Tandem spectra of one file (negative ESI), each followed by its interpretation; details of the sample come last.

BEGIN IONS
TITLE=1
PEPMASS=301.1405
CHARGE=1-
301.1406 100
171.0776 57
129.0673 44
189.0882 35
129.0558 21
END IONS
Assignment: The ion is C13H21N2O6-.
Fragment ions: 301.1406 = C13H21N2O6- precursor; 189.0882 = C7H13N2O4-; 171.0776 = C7H11N2O3-; 129.0673 = C5H9N2O2-; 129.0558 = C6H9O3-

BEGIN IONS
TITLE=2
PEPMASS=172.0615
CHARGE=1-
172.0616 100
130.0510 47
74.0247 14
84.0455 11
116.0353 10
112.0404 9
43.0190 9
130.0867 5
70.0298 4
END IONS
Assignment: The ion is C7H10NO4-. Likely class: Carboxylic acids and derivatives.
Fragment ions: 172.0616 = C7H10NO4- precursor; 130.0510 = C5H8NO3- (C2H2O lost); 116.0353 = C4H6NO3- (C3H4O lost); 112.0404 = C5H6NO2- (C2H4O2 lost); 84.0455 = C4H6NO- (C3H4O3 lost); 74.0247 = C2H4NO2- (C5H6O2 lost); 70.0298 = C3H4NO-; 43.0190 = C2H3O-

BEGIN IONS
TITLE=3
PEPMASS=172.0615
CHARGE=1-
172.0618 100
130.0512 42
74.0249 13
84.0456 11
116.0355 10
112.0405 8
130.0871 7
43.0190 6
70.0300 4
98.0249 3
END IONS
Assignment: The ion is C7H10NO4-.
Fragment ions: 172.0618 = C7H10NO4- precursor; 130.0512 = C5H8NO3- (C2H2O lost); 116.0355 = C4H6NO3- (C3H4O lost); 112.0405 = C5H6NO2- (C2H4O2 lost); 98.0249 = C4H4NO2- (C3H6O2 lost); 84.0456 = C4H6NO- (C3H4O3 lost); 74.0249 = C2H4NO2- (C5H6O2 lost); 70.0300 = C3H4NO-; 43.0190 = C2H3O-

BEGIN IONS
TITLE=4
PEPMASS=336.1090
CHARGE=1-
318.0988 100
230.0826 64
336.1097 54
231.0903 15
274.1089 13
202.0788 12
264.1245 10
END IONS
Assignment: Ion C16H18NO7-, likely [M-H]- of C16H19NO7; structure open.
Fragment ions: 336.1097 = C16H18NO7- precursor; 318.0988 = C16H16NO6- (H2O lost); 274.1089 = C15H16NO4- (CH2O3 lost); 264.1245 = C14H18NO4- (C2O3 lost); 231.0903 = C13H13NO3-•; 230.0826 = C13H12NO3-

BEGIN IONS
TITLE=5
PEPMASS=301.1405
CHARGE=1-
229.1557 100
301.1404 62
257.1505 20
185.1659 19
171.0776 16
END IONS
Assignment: Ion C13H21N2O6-, likely [M-H]- of C13H22N2O6; structure open. Likely class: Carboxylic acids and derivatives.
Fragment ions: 301.1404 = C13H21N2O6- precursor; 257.1505 = C12H21N2O4- (CO2 lost); 229.1557 = C11H21N2O3- (C2O3 lost); 185.1659 = C10H21N2O-; 171.0776 = C7H11N2O3-

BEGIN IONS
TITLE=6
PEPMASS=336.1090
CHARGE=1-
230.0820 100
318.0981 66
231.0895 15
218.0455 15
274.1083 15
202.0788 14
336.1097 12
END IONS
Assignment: Ion C16H18NO7-, likely [M-H]- of C16H19NO7; structure open.
Fragment ions: 336.1097 = C16H18NO7- precursor; 318.0981 = C16H16NO6- (H2O lost); 274.1083 = C15H16NO4- (CH2O3 lost); 231.0895 = C13H13NO3-•; 230.0820 = C13H12NO3-; 218.0455 = C11H8NO4-

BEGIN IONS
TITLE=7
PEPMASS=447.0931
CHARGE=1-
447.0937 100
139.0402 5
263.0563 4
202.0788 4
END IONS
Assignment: The ion is C21H19O11-.
Fragment ions: 447.0937 = C21H19O11- precursor; 263.0563 = C13H11O6-; 139.0402 = C7H7O3-

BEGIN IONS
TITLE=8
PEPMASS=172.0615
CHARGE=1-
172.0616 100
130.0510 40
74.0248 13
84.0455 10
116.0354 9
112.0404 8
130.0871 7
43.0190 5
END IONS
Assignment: The ion is C7H10NO4-.
Fragment ions: 172.0616 = C7H10NO4- precursor; 130.0510 = C5H8NO3- (C2H2O lost); 116.0354 = C4H6NO3- (C3H4O lost); 112.0404 = C5H6NO2- (C2H4O2 lost); 84.0455 = C4H6NO- (C3H4O3 lost); 74.0248 = C2H4NO2- (C5H6O2 lost); 43.0190 = C2H3O-

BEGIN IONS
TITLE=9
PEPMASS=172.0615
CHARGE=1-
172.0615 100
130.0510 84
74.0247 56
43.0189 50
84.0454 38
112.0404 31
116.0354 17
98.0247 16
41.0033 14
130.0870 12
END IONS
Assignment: The ion is C7H10NO4-.
Fragment ions: 172.0615 = C7H10NO4- precursor; 130.0510 = C5H8NO3- (C2H2O lost); 116.0354 = C4H6NO3- (C3H4O lost); 112.0404 = C5H6NO2- (C2H4O2 lost); 98.0247 = C4H4NO2- (C3H6O2 lost); 84.0454 = C4H6NO- (C3H4O3 lost); 74.0247 = C2H4NO2- (C5H6O2 lost); 43.0189 = C2H3O-; 41.0033 = C2HO-

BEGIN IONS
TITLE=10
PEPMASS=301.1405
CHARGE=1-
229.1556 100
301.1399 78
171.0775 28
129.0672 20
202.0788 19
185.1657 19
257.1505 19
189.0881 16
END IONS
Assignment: Ion C13H21N2O6-, likely [M-H]- of C13H22N2O6; structure open.
Fragment ions: 301.1399 = C13H21N2O6- precursor; 257.1505 = C12H21N2O4- (CO2 lost); 229.1556 = C11H21N2O3- (C2O3 lost); 189.0881 = C7H13N2O4-; 185.1657 = C10H21N2O-; 171.0775 = C7H11N2O3-; 129.0672 = C5H9N2O2-

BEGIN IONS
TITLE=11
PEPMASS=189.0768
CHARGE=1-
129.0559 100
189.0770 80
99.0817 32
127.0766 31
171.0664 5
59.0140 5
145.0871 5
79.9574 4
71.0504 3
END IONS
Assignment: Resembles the [M-H]- spectrum of 2-Isopropylmalic acid (CC(C)C(O)(CC(=O)O)C(=O)O, m/z 175.0612); the precursor differs by +CH2. Formula C8H14O5, [M-H]-. Probably one more CH2 (methylated form or homolog); the site is not known. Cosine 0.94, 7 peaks.
Fragment ions: 189.0770 = C8H13O5- precursor; 171.0664 = C8H11O4- (H2O lost); 145.0871 = C7H13O3- (CO2 lost); 129.0559 = C6H9O3- (C2H4O2 lost); 127.0766 = C7H11O2- (CH2O3 lost); 99.0817 = C6H11O- (C2H2O4 lost); 71.0504 = C4H7O-; 59.0140 = C2H3O2-

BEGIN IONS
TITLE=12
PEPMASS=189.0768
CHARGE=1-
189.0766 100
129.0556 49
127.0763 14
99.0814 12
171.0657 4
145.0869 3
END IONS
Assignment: The ion is C8H13O5-.
Fragment ions: 189.0766 = C8H13O5- precursor; 171.0657 = C8H11O4- (H2O lost); 145.0869 = C7H13O3- (CO2 lost); 129.0556 = C6H9O3- (C2H4O2 lost); 127.0763 = C7H11O2- (CH2O3 lost); 99.0814 = C6H11O- (C2H2O4 lost)

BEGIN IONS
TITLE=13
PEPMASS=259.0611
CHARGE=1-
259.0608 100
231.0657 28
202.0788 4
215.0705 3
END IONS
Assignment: Ion C14H11O5-, likely [M-H]- of C14H12O5; structure open.
Fragment ions: 259.0608 = C14H11O5- precursor; 231.0657 = C13H11O4- (CO lost); 215.0705 = C13H11O3- (CO2 lost)
Chance of each structure for C14H12O5 [M-H]-: 5,8-dihydroxy-2-(oxolan-2-yl)naphthalene-1,4-dione, O=C1C=C(C2CCCO2)C(=O)c2c(O)ccc(O)c21 25%; something else 75%

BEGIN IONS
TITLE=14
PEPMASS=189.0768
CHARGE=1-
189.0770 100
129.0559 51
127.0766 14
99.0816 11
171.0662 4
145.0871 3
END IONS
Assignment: The ion is C8H13O5-.
Fragment ions: 189.0770 = C8H13O5- precursor; 171.0662 = C8H11O4- (H2O lost); 145.0871 = C7H13O3- (CO2 lost); 129.0559 = C6H9O3- (C2H4O2 lost); 127.0766 = C7H11O2- (CH2O3 lost); 99.0816 = C6H11O- (C2H2O4 lost)

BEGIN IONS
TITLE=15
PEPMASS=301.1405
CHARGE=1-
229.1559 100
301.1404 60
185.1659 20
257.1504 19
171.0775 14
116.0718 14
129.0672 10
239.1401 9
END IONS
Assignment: The ion is C13H21N2O6-.
Fragment ions: 301.1404 = C13H21N2O6- precursor; 257.1504 = C12H21N2O4- (CO2 lost); 239.1401 = C12H19N2O3- (CH2O3 lost); 229.1559 = C11H21N2O3- (C2O3 lost); 185.1659 = C10H21N2O-; 171.0775 = C7H11N2O3-; 129.0672 = C5H9N2O2-; 116.0718 = C5H10NO2-

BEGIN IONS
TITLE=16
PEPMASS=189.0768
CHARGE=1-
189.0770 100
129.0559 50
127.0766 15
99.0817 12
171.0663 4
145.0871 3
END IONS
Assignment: The ion is C8H13O5-.
Fragment ions: 189.0770 = C8H13O5- precursor; 171.0663 = C8H11O4- (H2O lost); 145.0871 = C7H13O3- (CO2 lost); 129.0559 = C6H9O3- (C2H4O2 lost); 127.0766 = C7H11O2- (CH2O3 lost); 99.0817 = C6H11O- (C2H2O4 lost)

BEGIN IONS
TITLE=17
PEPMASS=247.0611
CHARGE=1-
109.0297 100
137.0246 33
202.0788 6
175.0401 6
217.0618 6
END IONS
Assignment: The ion is C13H11O5-.
Fragment ions: 175.0401 = C10H7O3- (C3H4O2 lost); 137.0246 = C7H5O3-; 109.0297 = C6H5O2-

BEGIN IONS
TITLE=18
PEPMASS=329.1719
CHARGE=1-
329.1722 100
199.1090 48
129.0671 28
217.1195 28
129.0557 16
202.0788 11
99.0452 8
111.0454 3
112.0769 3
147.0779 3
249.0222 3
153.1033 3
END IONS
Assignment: Best formula C15H26N2O6 as [M-H]-; not identified further.
Fragment ions: 329.1722 = C15H25N2O6- precursor; 217.1195 = C9H17N2O4-; 199.1090 = C9H15N2O3-; 153.1033 = C8H13N2O-; 147.0779 = C5H11N2O3-; 129.0671 = C5H9N2O2-; 129.0557 = C6H9O3-; 112.0769 = C6H10NO-; 111.0454 = C6H7O2-; 99.0452 = C5H7O2-

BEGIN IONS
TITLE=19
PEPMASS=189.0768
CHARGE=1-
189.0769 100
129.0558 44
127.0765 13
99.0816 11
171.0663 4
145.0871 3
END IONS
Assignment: The ion is C8H13O5-.
Fragment ions: 189.0769 = C8H13O5- precursor; 171.0663 = C8H11O4- (H2O lost); 145.0871 = C7H13O3- (CO2 lost); 129.0558 = C6H9O3- (C2H4O2 lost); 127.0765 = C7H11O2- (CH2O3 lost); 99.0816 = C6H11O- (C2H2O4 lost)

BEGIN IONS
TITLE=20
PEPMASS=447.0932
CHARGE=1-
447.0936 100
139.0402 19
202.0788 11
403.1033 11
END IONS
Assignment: The ion is C21H19O11-.
Fragment ions: 447.0936 = C21H19O11- precursor; 403.1033 = C20H19O9- (CO2 lost); 139.0402 = C7H7O3-
